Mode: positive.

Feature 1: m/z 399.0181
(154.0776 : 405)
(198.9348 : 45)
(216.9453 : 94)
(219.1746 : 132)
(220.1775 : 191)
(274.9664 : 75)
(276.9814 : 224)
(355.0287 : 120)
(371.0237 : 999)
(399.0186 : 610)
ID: Precursor ion composition C15H11O13+; no structure assigned. Eluted at 405 s.
Annotated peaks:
216.9453 C2HO12+ (C13H10O lost)
276.9814 C8H5O11+ (C7H6O2 lost)
355.0287 C14H11O11+ (CO2 lost)
371.0237 C14H11O12+ (CO lost)
399.0186 C15H11O13+ precursor

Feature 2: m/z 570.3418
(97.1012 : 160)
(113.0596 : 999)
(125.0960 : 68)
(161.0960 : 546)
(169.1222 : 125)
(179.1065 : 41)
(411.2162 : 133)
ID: Best ion formula, uncertain: C33H48NO7+. Estimated probability 0.51. Eluted at 399 s.
Annotated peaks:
97.1012 C7H13+
113.0596 C6H9O2+
125.0960 C8H13O+
161.0960 C11H13O+
169.1222 C10H17O2+
179.1065 C11H15O2+
411.2162 C25H31O5+ (C8H17NO2 lost)

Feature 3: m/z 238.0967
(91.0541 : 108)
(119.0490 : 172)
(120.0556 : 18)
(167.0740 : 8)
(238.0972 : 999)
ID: The ion is C14H12N3O+. Class: Azoles. Estimated probability 1.00. Eluted at 409 s.
Annotated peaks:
91.0541 C7H7+ (C7H5N3O lost)
119.0490 C8H7O+ (C6H5N3 lost)
120.0556 C6H6N3+ (C8H6O lost)
238.0972 C14H12N3O+ precursor

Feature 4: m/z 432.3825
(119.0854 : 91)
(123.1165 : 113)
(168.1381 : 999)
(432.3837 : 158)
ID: The ion is C28H50NO2+. Estimated probability 0.99. Eluted at 441 s.
Annotated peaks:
119.0854 C9H11+
123.1165 C9H15+
168.1381 C10H18NO+
432.3837 C28H50NO2+ precursor

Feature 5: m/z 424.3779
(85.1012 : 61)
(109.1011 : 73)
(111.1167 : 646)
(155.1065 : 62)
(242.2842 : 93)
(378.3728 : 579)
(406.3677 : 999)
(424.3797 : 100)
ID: C26H50NO3+; most likely C26H49NO3 as [M+H]+. No structure assigned. Class: Carboxylic acids and derivatives. Estimated probability 0.99. Eluted at 412 s.
Ranked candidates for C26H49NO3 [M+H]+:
CCCCCCCCCCCCCCCCNC(=O)C1CCC(C)(C(=O)O)C1(C)C (in silico) 14%
other 86%
Annotated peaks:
85.1012 C6H13+
109.1011 C8H13+
111.1167 C8H15+
155.1065 C9H15O2+
242.2842 C16H36N+ (C10H14O3 lost)
378.3728 C25H48NO+ (CH2O2 lost)
406.3677 C26H48NO2+ (H2O lost)
424.3797 C26H50NO3+ precursor

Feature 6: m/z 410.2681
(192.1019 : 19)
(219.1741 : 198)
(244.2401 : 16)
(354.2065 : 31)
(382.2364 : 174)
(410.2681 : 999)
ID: C26H36NO3+; most likely C26H35NO3 as [M+H]+. No structure assigned. Estimated probability 0.83. Eluted at 427 s.
Ranked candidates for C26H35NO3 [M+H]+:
CCOc1cncc(C2=CCC3C4CCC5COC(=O)CCC5(C)C4CCC23C)c1 7%
CCOc1cncc(C2=CCC3C4CCC5CC(=O)OCCC5(C)C4CCC23C)c1 4%
CCOC(=O)C=C(C)C=CC1CC1(C)c1ccc2c(c1)C(C)(C)CC(=O)N2C(C)C 4%
other 85%
Annotated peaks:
192.1019 C11H14NO2+
219.1741 C15H23O+ (C11H13NO2 lost)
354.2065 C22H28NO3+ (C4H8 lost)
382.2364 C24H32NO3+ (C2H4 lost)
410.2681 C26H36NO3+ precursor

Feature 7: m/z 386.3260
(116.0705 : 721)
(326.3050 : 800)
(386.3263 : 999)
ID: The ion is C22H44NO4+. Estimated probability 1.00. Eluted at 407 s.
Annotated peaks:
116.0705 C5H10NO2+
326.3050 C20H40NO2+ (C2H4O2 lost)
386.3263 C22H44NO4+ precursor

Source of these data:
Organism or sample type: Homo sapiens
Acquired on: Q Exactive
Preparation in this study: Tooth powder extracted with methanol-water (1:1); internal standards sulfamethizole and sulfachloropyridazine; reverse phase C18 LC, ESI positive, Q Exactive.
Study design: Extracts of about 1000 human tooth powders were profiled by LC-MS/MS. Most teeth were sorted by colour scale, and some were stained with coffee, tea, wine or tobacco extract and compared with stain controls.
Clinical group: no disease reported
Method: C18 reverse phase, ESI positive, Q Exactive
Extract: methanol-water (1:1)
Material: tooth powder
Dataset: phase2 1000 teeth
